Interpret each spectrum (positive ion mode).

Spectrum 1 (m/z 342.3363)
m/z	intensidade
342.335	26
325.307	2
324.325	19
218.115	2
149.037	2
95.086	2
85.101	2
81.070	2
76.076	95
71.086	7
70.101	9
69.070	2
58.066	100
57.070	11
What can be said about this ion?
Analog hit: Lauric isopropanolamide | CCCCCCCCCCCC(=O)NCC(C)O | [M+H]+ | delta +84.0939 | +C6H12. So [M+H]+ of C21H43NO2. Probably C6H12 more (longer chain); the site is not known. RT 8.3 min.
Annotated peaks: 342.335 = C21H44NO2+ precursor | 324.325 = C21H42NO+ (H2O lost) | 95.086 = C7H11+ | 85.101 = C6H13+ | 81.070 = C6H9+ | 76.076 = C3H10NO+ | 71.086 = C5H11+ | 69.070 = C5H9+ | 58.066 = C3H8N+ | 57.070 = C4H9+

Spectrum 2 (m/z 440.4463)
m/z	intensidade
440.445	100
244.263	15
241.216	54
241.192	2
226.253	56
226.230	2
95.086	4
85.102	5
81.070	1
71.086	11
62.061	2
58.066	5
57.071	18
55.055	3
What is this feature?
C28H58NO2+; most likely C28H57NO2 as [M+H]+. No structure assigned. Confidence 0.99. RT 9.1 min.
Annotated peaks: 440.445 = C28H58NO2+ precursor | 244.263 = C15H34NO+ (C13H24O lost) | 241.216 = C15H29O2+ (C13H29N lost) | 226.253 = C15H32N+ | 95.086 = C7H11+ | 85.102 = C6H13+ | 71.086 = C5H11+ | 58.066 = C3H8N+ | 57.071 = C4H9+ | 55.055 = C4H7+

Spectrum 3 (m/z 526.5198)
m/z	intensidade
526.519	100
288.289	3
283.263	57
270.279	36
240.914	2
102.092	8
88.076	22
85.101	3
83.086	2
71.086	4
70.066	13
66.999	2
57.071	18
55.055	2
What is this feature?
Ion formula C33H68NO3+; adduct and structure open. Confidence 0.98. RT 8.7 min.
Annotated peaks: 526.519 = C33H68NO3+ precursor | 288.289 = C17H38NO2+ | 283.263 = C18H35O2+ | 270.279 = C17H36NO+ | 85.101 = C6H13+ | 71.086 = C5H11+ | 57.071 = C4H9+

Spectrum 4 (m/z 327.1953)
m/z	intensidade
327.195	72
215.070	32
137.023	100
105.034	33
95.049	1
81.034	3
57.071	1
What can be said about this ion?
[M+H]+, C21H26O3, CCCCCCCCOc1ccc(C(=O)c2ccccc2)c(O)c1, Octabenzone [level 2]. RT 8.6 min.
Annotated peaks: 327.195 = C21H27O3+ precursor | 215.070 = C13H11O3+ (C8H16 lost) | 137.023 = C7H5O3+ (C14H22 lost) | 105.034 = C7H5O+ benzoyl | 95.049 = C6H7O+ | 81.034 = C5H5O+ | 57.071 = C4H9+

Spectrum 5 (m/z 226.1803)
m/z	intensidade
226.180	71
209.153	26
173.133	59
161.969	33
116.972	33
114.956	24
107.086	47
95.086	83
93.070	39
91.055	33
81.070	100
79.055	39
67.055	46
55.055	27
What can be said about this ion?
Ion formula C13H24NO2+; adduct and structure open. Confidence 1.00. RT 8.4 min.
Annotated peaks: 226.180 = C13H24NO2+ precursor | 209.153 = C13H21O2+ (NH3 lost) | 173.133 = C13H17+ (2 H2O + NH3 lost) | 107.086 = C8H11+ (C5H13NO2 lost) | 95.086 = C7H11+ (C6H13NO2 lost) | 93.070 = C7H9+ (C6H15NO2 lost) | 91.055 = C7H7+ (C6H17NO2 lost) | 81.070 = C6H9+ (C7H15NO2 lost) | 79.055 = C6H7+ (C7H17NO2 lost) | 67.055 = C5H7+ (C8H17NO2 lost) | 55.055 = C4H7+ (C9H17NO2 lost)

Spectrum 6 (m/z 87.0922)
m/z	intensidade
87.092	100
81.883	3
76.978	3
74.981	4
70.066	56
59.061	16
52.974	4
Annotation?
Ion formula C4H11N2+; adduct and structure open. Confidence 1.00. RT 8.8 min.
Ranked candidates for C4H10N2 [M+H]+: 8% 2-methylcyclopropane-1,1-diamine, CC1CC1(N)N | 5% azetidin-1-ylmethanamine, NCN1CCC1 | 4% 2-methylazetidin-2-amine, CC1(N)CCN1 | 83% none of these
Annotated peaks: 87.092 = C4H11N2+ precursor | 70.066 = C4H8N+ (NH3 lost) | 59.061 = C2H7N2+ (C2H4 lost)

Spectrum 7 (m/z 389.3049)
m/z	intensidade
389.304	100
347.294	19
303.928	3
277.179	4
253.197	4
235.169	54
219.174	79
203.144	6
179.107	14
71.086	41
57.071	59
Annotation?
Ion formula C25H41O3+; adduct and structure open. Confidence 0.98. RT 8.4 min.
Annotated peaks: 389.304 = C25H41O3+ precursor | 347.294 = C23H39O2+ (C2H2O lost) | 277.179 = C17H25O3+ (C8H16 lost) | 235.169 = C15H23O2+ (C10H18O lost) | 219.174 = C15H23O+ (C10H18O2 lost) | 203.144 = C14H19O+ (C11H22O2 lost) | 179.107 = C11H15O2+ | 71.086 = C5H11+ | 57.071 = C4H9+

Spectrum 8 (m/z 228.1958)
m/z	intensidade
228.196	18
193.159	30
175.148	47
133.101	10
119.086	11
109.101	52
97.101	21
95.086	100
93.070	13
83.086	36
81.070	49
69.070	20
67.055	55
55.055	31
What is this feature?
Ion formula C13H26NO2+; adduct and structure open. Confidence 0.93. RT 8.4 min.
Annotated peaks: 228.196 = C13H26NO2+ precursor | 193.159 = C13H21O+ (H2O + NH3 lost) | 175.148 = C13H19+ (2 H2O + NH3 lost) | 133.101 = C10H13+ (C3H13NO2 lost) | 119.086 = C9H11+ (C4H15NO2 lost) | 109.101 = C8H13+ (C5H13NO2 lost) | 97.101 = C7H13+ (C6H13NO2 lost) | 95.086 = C7H11+ (C6H15NO2 lost) | 93.070 = C7H9+ (C6H17NO2 lost) | 83.086 = C6H11+ (C7H15NO2 lost) | 81.070 = C6H9+ (C7H17NO2 lost) | 69.070 = C5H9+ (C8H17NO2 lost) | 67.055 = C5H7+ (C8H19NO2 lost) | 55.055 = C4H7+ (C9H19NO2 lost)

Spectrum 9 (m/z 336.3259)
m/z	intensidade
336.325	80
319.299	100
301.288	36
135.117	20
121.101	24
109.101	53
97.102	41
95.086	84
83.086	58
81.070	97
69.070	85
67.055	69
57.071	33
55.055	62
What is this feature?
Ion formula C22H42NO+; adduct and structure open. Confidence 0.99. RT 8.7 min.
Annotated peaks: 336.325 = C22H42NO+ precursor | 319.299 = C22H39O+ (NH3 lost) | 301.288 = C22H37+ (H2O + NH3 lost) | 135.117 = C10H15+ | 121.101 = C9H13+ | 109.101 = C8H13+ | 97.102 = C7H13+ | 95.086 = C7H11+ | 83.086 = C6H11+ | 81.070 = C6H9+ | 69.070 = C5H9+ | 67.055 = C5H7+ | 57.071 = C4H9+ | 55.055 = C4H7+

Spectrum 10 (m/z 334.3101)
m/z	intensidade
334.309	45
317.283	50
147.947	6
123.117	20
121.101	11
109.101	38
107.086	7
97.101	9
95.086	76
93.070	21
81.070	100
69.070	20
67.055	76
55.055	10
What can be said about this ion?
Ion formula C22H40NO+; adduct and structure open. Confidence 1.00. RT 8.3 min.
Annotated peaks: 334.309 = C22H40NO+ precursor | 317.283 = C22H37O+ (NH3 lost) | 123.117 = C9H15+ | 121.101 = C9H13+ | 109.101 = C8H13+ | 107.086 = C8H11+ | 97.101 = C7H13+ | 95.086 = C7H11+ | 93.070 = C7H9+ | 81.070 = C6H9+ | 69.070 = C5H9+ | 67.055 = C5H7+ | 55.055 = C4H7+

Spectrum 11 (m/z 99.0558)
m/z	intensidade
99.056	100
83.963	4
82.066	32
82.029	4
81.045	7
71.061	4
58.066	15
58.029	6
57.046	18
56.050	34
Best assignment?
C4H7N2O+; most likely C4H6N2O as [M+H]+. No structure assigned. Confidence 0.90. RT 8.9 min.
Annotated peaks: 99.056 = C4H7N2O+ precursor | 82.029 = C4H4NO+ (NH3 lost) | 81.045 = C4H5N2+ (H2O lost) | 71.061 = C3H7N2+ (CO lost) | 58.029 = C2H4NO+ (C2H3N lost) | 57.046 = C2H5N2+ (C2H2O lost) | 56.050 = C3H6N+ (HNCO lost)

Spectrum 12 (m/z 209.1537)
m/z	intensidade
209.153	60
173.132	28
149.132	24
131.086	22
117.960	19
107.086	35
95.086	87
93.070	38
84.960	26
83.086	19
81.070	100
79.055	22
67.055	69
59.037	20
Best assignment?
Ion formula C13H21O2+; adduct and structure open. Confidence 1.00. RT 8.4 min.
Annotated peaks: 209.153 = C13H21O2+ precursor | 173.132 = C13H17+ (2 H2O lost) | 149.132 = C11H17+ (C2H4O2 lost) | 131.086 = C10H11+ (C3H10O2 lost) | 107.086 = C8H11+ (C5H10O2 lost) | 95.086 = C7H11+ (C6H10O2 lost) | 93.070 = C7H9+ (C6H12O2 lost) | 83.086 = C6H11+ (C7H10O2 lost) | 81.070 = C6H9+ (C7H12O2 lost) | 79.055 = C6H7+ (C7H14O2 lost) | 67.055 = C5H7+ (C8H14O2 lost)

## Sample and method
Instrument: Q Exactive Plus
Preparation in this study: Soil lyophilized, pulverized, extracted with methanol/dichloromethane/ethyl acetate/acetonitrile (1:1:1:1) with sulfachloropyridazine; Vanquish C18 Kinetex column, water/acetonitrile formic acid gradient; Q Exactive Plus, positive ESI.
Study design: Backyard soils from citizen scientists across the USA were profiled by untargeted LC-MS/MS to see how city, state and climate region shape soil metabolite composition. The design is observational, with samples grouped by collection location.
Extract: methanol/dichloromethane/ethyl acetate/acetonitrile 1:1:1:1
Setting: city: Oak Ridge
Method: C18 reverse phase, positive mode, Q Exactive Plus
State: TN
Material: backyard soil
Dataset: Universtiy of Oklahoma USA soils 2019
Keywords: soil, citizen science
Accession: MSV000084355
